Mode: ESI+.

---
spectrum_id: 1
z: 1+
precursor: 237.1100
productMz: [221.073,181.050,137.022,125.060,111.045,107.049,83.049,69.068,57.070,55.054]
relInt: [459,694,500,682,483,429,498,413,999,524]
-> Fragment formulas: 181.050 C9H9O4+, 57.070 C4H9+. Composition C13H17O4+; not identified further. Estimated probability 0.98. tR 5.7 min.
Ranked candidates for C13H16O4 [M+H]+: O=C1CCCC(=O)C1CC1C(=O)CCCC1=O, p=0.10; COc1cc2c(cc1OC)C(=O)CC(C)(C)O2, p=0.05; not listed, p=0.85

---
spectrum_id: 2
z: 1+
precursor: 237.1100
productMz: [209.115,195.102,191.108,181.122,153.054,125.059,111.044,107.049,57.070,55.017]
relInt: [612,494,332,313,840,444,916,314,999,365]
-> Main product ions: 153.054 C8H9O3+, 111.044 C6H7O2+, 57.070 C4H9+. Composition C13H17O4+; not identified further. Estimated probability 0.99. tR 6.0 min.

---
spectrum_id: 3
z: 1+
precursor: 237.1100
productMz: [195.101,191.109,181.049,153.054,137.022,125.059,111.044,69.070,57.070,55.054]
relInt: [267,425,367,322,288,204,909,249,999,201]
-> Main product ions: 195.101 C11H15O3+, 181.049 C9H9O4+, 153.054 C8H9O3+, 111.044 C6H7O2+, 69.070 C5H9+, 57.070 C4H9+. Composition C13H17O4+; not identified further. Estimated probability 0.98. tR 6.1 min.
Ranked candidates for C13H16O4 [M+H]+: COc1cc2c(cc1OC)C(=O)CC(C)(C)O2, p=0.15; not listed, p=0.85

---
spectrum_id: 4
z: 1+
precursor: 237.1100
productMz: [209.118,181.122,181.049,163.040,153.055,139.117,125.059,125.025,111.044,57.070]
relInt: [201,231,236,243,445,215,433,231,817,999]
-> Assigned ions: 111.044 C6H7O2+, 57.070 C4H9+. Composition C13H17O4+; not identified further. Estimated probability 0.98. tR 6.3 min.

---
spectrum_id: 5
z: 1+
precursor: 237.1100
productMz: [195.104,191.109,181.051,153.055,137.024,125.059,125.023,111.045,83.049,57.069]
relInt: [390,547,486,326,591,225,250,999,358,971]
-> Main product ions: 111.045 C6H7O2+, 57.069 C4H9+. Composition C13H17O4+; not identified further. Estimated probability 0.98. tR 6.4 min.
Ranked candidates for C13H16O4 [M+H]+: COc1cc2c(cc1OC)C(=O)CC(C)(C)O2, p=0.20; not listed, p=0.80

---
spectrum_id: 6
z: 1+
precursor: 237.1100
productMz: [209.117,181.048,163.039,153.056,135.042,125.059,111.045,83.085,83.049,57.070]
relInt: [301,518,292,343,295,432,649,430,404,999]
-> Fragment formulas: 111.045 C6H7O2+, 57.070 C4H9+. Composition C13H17O4+; not identified further. Estimated probability 0.98. tR 6.9 min.
Ranked candidates for C13H16O4 [M+H]+: COc1cc2c(cc1OC)C(=O)CC(C)(C)O2, p=0.10; not listed, p=0.90

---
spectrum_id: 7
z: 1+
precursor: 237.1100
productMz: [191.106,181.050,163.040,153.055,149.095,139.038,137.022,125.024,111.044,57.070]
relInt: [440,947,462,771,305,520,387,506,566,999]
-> Main product ions: 181.050 C9H9O4+, 153.055 C8H9O3+, 57.070 C4H9+. Composition C13H17O4+; not identified further. Estimated probability 0.99. tR 7.0 min.

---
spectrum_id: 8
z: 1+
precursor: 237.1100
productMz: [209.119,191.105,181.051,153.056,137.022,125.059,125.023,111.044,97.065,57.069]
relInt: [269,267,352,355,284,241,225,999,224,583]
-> Fragments: 125.059 C7H9O2+, 125.023 C6H5O3+, 111.044 C6H7O2+, 97.065 C6H9O+, 57.069 C4H9+. Composition C13H17O4+; not identified further. Estimated probability 0.98. tR 7.1 min.
Ranked candidates for C13H16O4 [M+H]+: COc1cc2c(cc1OC)C(=O)CC(C)(C)O2, p=0.14; not listed, p=0.86

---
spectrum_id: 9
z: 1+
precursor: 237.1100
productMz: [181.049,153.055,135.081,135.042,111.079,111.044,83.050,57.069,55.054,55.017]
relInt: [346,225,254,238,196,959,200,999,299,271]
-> Fragments: 181.049 C9H9O4+, 111.044 C6H7O2+, 57.069 C4H9+, 55.054 C4H7+. Composition C13H17O4+; not identified further. Estimated probability 0.99. tR 7.1 min.

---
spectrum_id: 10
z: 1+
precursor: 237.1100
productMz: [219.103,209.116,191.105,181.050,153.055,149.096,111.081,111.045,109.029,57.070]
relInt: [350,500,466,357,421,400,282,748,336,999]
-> Composition C13H17O4+; not identified further. Estimated probability 0.99. tR 7.5 min.

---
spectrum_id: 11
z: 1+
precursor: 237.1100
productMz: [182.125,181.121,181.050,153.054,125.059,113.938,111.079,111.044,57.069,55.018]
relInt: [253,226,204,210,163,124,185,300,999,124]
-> Assigned ions: 181.050 C9H9O4+, 153.054 C8H9O3+, 125.059 C7H9O2+, 111.044 C6H7O2+, 57.069 C4H9+, 55.018 C3H3O+. Composition C13H17O4+; not identified further. Estimated probability 0.98. tR 7.6 min.

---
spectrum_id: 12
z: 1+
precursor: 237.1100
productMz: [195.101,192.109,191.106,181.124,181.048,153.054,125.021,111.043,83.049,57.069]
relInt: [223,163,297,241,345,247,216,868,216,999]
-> Fragment formulas: 195.101 C11H15O3+, 191.106 C12H15O2+, 153.054 C8H9O3+, 83.049 C5H7O+, 57.069 C4H9+. Composition C13H17O4+; not identified further. Estimated probability 0.99. tR 7.7 min.

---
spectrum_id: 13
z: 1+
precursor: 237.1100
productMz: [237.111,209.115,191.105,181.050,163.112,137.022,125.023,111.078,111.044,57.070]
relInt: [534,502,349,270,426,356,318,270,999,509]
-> Composition C13H17O4+; not identified further. Estimated probability 0.99. tR 8.0 min.

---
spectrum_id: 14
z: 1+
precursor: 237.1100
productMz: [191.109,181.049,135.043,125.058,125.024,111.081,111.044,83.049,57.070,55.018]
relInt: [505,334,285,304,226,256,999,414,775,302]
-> Fragment formulas: 181.049 C9H9O4+, 111.044 C6H7O2+, 83.049 C5H7O+, 57.070 C4H9+. Composition C13H17O4+; not identified further. Estimated probability 0.99. tR 8.0 min.

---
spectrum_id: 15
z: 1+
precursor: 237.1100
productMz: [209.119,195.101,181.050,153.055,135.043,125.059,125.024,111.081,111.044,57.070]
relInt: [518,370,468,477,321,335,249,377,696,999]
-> Assigned ions: 195.101 C11H15O3+, 181.050 C9H9O4+, 153.055 C8H9O3+, 111.081 C7H11O+, 111.044 C6H7O2+, 57.070 C4H9+. Composition C13H17O4+; not identified further. Estimated probability 0.99. tR 8.0 min.

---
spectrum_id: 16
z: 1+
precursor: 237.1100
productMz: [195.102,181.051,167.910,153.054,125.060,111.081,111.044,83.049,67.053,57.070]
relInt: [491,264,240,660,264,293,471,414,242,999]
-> Fragment formulas: 153.054 C8H9O3+, 57.070 C4H9+. Composition C13H17O4+; not identified further. Estimated probability 0.98. tR 8.1 min.

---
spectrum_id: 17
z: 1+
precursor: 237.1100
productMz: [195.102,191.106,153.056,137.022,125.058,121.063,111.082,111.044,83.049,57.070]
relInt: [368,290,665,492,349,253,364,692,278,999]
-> Fragment formulas: 195.102 C11H15O3+, 137.022 C7H5O3+, 111.044 C6H7O2+, 57.070 C4H9+. Composition C13H17O4+; not identified further. Estimated probability 0.98. tR 8.4 min.
Ranked candidates for C13H16O4 [M+H]+: COc1cc2c(cc1OC)C(=O)CC(C)(C)O2, p=0.14; (5-acetyl-2-hydroxyphenyl) 2,2-dimethylpropanoate, CC(=O)c1ccc(O)c(OC(=O)C(C)(C)C)c1, p=0.05; 1-(5-acetyl-2,4-dihydroxyphenyl)-3-methylbutan-1-one, CC(=O)c1cc(C(=O)CC(C)C)c(O)cc1O, p=0.04; not listed, p=0.77

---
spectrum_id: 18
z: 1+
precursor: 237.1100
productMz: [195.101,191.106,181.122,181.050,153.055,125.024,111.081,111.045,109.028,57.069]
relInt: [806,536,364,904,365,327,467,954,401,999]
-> Main product ions: 111.045 C6H7O2+, 57.069 C4H9+. Composition C13H17O4+; not identified further. Estimated probability 0.99. tR 8.5 min.

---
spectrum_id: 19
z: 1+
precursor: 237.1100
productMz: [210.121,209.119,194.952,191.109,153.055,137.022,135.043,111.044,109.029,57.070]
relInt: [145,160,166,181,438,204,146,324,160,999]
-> Fragment formulas: 153.055 C8H9O3+, 111.044 C6H7O2+, 57.070 C4H9+. Composition C13H17O4+; not identified further. Estimated probability 0.98. tR 8.6 min.

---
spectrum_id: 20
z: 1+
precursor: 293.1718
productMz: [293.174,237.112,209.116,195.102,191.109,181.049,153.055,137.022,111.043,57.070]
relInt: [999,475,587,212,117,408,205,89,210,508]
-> Fragments: 237.112 C13H17O4+, 209.116 C12H17O3+, 181.049 C9H9O4+, 57.070 C4H9+. Best formula C17H24O4 as [M+H]+; not identified further. tR 8.8 min.

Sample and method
Source: Streptomyces sp.
Preparation in this study: Extracts of broth and mycelium from cultures in medium A and GYM, some with XAD resin; Agilent 6550 Q-TOF LC-MS; data converted to mzXML.
Material: culture broth
Strain: CBMAI 2043
Medium: GYM
Study: Endophytic Streptomyces sp. CBMAI 2043
